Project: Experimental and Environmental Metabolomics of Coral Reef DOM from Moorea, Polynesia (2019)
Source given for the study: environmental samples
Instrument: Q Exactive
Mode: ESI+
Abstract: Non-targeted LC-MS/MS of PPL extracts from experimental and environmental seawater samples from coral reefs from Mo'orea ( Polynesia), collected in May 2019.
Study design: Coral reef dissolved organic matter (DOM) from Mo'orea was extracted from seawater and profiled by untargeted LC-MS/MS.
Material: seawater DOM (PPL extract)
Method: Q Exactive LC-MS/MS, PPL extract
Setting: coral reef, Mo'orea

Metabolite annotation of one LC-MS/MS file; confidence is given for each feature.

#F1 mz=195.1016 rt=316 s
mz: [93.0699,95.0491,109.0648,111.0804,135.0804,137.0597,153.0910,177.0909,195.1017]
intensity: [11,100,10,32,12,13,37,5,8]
ann: ["C7H9+","C6H7O+","C7H9O+ (loss of C4H6O2)","C7H11O+ (loss of C4H4O2)","C9H11O+ (loss of C2H4O2)","C8H9O2+ (loss of C3H6O)","C9H13O2+ (loss of C2H2O)","C11H13O2+ (loss of H2O)","C11H15O3+ (precursor)"]
ID: Composition C11H15O3+; not identified further.

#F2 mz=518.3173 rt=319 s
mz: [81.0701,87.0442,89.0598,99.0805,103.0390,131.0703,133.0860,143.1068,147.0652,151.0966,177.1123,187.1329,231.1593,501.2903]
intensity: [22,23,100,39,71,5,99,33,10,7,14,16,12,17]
ann: ["C6H9+","C4H7O2+","C4H9O2+","C6H11O+","C4H7O3+","C6H11O3+","C6H13O3+","C8H15O2+","C6H11O4+","C6H15O4+","C8H17O4+","C10H19O3+","C12H23O4+","C22H45O12+ (loss of NH3)"]
ID: C22H48NO12+; most likely C22H44O12 as [M+NH4]+. No structure assigned.

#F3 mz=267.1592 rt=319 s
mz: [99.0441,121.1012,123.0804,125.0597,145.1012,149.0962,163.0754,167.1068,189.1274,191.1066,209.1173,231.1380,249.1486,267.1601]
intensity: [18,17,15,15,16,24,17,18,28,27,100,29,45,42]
ann: ["C5H7O2+","C9H13+","C8H11O+","C7H9O2+","C11H13+","C10H13O+","C10H11O2+","C10H15O2+","C13H17O+ (loss of C2H6O3)","C12H15O2+ (loss of C3H8O2)","C12H17O3+ (loss of C3H6O)","C15H19O2+ (loss of 2 H2O)","C15H21O3+ (loss of H2O)","C15H23O4+ (precursor)"]
ID: Composition C15H23O4+; not identified further.

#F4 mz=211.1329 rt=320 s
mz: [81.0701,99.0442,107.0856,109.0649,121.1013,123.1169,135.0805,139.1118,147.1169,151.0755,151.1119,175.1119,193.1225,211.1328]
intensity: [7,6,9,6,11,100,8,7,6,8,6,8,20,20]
ann: ["C6H9+","C5H7O2+","C8H11+","C7H9O+","C9H13+ (loss of C3H6O3)","C9H15+ (loss of C3H4O3)","C9H11O+ (loss of C3H8O2)","C9H15O+ (loss of C3H4O2)","C11H15+ (loss of CH2O2 + H2O)","C9H11O2+ (loss of C3H8O)","C10H15O+ (loss of C2H4O2)","C12H15O+ (loss of 2 H2O)","C12H17O2+ (loss of H2O)","C12H19O3+ (precursor)"]
ID: C12H19O3+; most likely C12H18O3 as [M+H]+. No structure assigned.

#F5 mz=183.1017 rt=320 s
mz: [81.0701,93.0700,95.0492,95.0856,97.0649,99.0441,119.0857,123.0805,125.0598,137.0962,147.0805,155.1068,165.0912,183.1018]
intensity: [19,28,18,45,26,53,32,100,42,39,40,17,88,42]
ann: ["C6H9+","C7H9+ (loss of C3H6O3)","C6H7O+ (loss of C4H8O2)","C7H11+ (loss of C3H4O3)","C6H9O+ (loss of C4H6O2)","C5H7O2+ (loss of C5H8O)","C9H11+ (loss of CH2O2 + H2O)","C8H11O+ (loss of C2H4O2)","C7H9O2+ (loss of C3H6O)","C9H13O+ (loss of CH2O2)","C10H11O+ (loss of 2 H2O)","C9H15O2+ (loss of CO)","C10H13O2+ (loss of H2O)","C10H15O3+ (precursor)"]
ID: Composition C10H15O3+; not identified further.

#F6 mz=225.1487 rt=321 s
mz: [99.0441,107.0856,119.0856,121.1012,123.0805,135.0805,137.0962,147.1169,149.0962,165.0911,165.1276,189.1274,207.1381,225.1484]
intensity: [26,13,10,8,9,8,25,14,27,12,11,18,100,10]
ann: ["C5H7O2+","C8H11+","C9H11+","C9H13+","C8H11O+","C9H11O+ (loss of C4H10O2)","C9H13O+ (loss of C4H8O2)","C11H15+ (loss of C2H6O3)","C10H13O+ (loss of C3H8O2)","C10H13O2+ (loss of C3H8O)","C11H17O+ (loss of C2H4O2)","C13H17O+ (loss of 2 H2O)","C13H19O2+ (loss of H2O)","C13H21O3+ (precursor)"]
ID: C13H21O3+; most likely C13H20O3 as [M+H]+. No structure assigned.

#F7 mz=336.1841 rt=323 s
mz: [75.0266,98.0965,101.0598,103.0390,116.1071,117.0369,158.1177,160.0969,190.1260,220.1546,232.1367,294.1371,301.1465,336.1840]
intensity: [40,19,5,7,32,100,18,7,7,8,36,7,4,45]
ann: ["C3H7S+","C6H12N+","C5H9O2+","C4H7O3+","C6H14NO+","C5H9OS+","C8H16NO2+","C7H14NO3+","C9H20NOS+","C10H22NO4+","C11H22NO2S+","C12H24NO5S+ (loss of C3H6)","C15H25O4S+ (loss of H2O + NH3)","C15H30NO5S+ (precursor)"]
ID: Best ion formula, uncertain: C15H30NO5S+.

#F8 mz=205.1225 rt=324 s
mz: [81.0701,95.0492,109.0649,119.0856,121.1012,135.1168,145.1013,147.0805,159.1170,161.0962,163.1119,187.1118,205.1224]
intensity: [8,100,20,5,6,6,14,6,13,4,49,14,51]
ann: ["C6H9+","C6H7O+","C7H9O+ (loss of C6H8O)","C9H11+ (loss of C4H6O2)","C9H13+ (loss of C4H4O2)","C10H15+ (loss of C3H2O2)","C11H13+ (loss of C2H4O2)","C10H11O+ (loss of C3H6O)","C12H15+ (loss of CH2O2)","C11H13O+ (loss of C2H4O)","C11H15O+ (loss of C2H2O)","C13H15O+ (loss of H2O)","C13H17O2+ (precursor)"]
ID: Composition C13H17O2+; not identified further.

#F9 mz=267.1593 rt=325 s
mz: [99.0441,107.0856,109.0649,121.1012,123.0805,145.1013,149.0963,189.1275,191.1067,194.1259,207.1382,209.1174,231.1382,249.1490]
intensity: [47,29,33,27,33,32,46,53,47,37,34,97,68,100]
ann: ["C5H7O2+","C8H11+","C7H9O+","C9H13+","C8H11O+","C11H13+","C10H13O+","C13H17O+ (loss of C2H6O3)","C12H15O2+ (loss of C3H8O2)",null,"C13H19O2+ (loss of C2H4O2)","C12H17O3+ (loss of C3H6O)","C15H19O2+ (loss of 2 H2O)","C15H21O3+ (loss of H2O)"]
ID: Composition C15H23O4+; not identified further.

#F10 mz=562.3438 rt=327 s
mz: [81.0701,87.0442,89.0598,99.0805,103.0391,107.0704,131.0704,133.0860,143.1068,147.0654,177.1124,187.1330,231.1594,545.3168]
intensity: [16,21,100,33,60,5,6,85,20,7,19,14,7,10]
ann: ["C6H9+","C4H7O2+","C4H9O2+","C6H11O+","C4H7O3+","C4H11O3+","C6H11O3+","C6H13O3+","C8H15O2+","C6H11O4+","C8H17O4+","C10H19O3+","C12H23O4+","C24H49O13+ (loss of NH3)"]
ID: C24H52NO13+; most likely C24H48O13 as [M+NH4]+. No structure assigned.

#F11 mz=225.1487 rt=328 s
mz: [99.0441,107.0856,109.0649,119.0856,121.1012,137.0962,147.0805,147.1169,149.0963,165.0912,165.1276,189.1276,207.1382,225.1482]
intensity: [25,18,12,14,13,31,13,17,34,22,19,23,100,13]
ann: ["C5H7O2+","C8H11+","C7H9O+","C9H11+","C9H13+","C9H13O+ (loss of C4H8O2)","C10H11O+ (loss of C3H10O2)","C11H15+ (loss of C2H6O3)","C10H13O+ (loss of C3H8O2)","C10H13O2+ (loss of C3H8O)","C11H17O+ (loss of C2H4O2)","C13H17O+ (loss of 2 H2O)","C13H19O2+ (loss of H2O)","C13H21O3+ (precursor)"]
ID: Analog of 7-methylidene-10-oxo-4-propan-2-ylundec-5-enoic acid (C=C(C=CC(CCC(=O)O)C(C)C)CCC(C)=O); mass difference -28.0313, -C2H4. Likely C13H20O3, observed as [M+H]+. The link is tentative.

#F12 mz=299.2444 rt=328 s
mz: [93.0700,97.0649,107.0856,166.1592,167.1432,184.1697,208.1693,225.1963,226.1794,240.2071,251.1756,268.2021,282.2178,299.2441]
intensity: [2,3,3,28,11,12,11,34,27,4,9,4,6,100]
ann: ["C7H9+","C6H9O+","C8H11+","C11H20N+","C11H19O+","C11H22NO+","C13H22NO+ (loss of C2H9N3O)","C13H25N2O+ (loss of C2H6N2O)","C13H24NO2+ (loss of C2H7N3)","C13H26N3O+ (loss of C2H5NO)",null,"C14H26N3O2+ (loss of CH5N)","C15H28N3O2+ (loss of NH3)","C15H31N4O2+ (precursor)"]
ID: Level 4: C15H30N4O2 | [M+H]+.
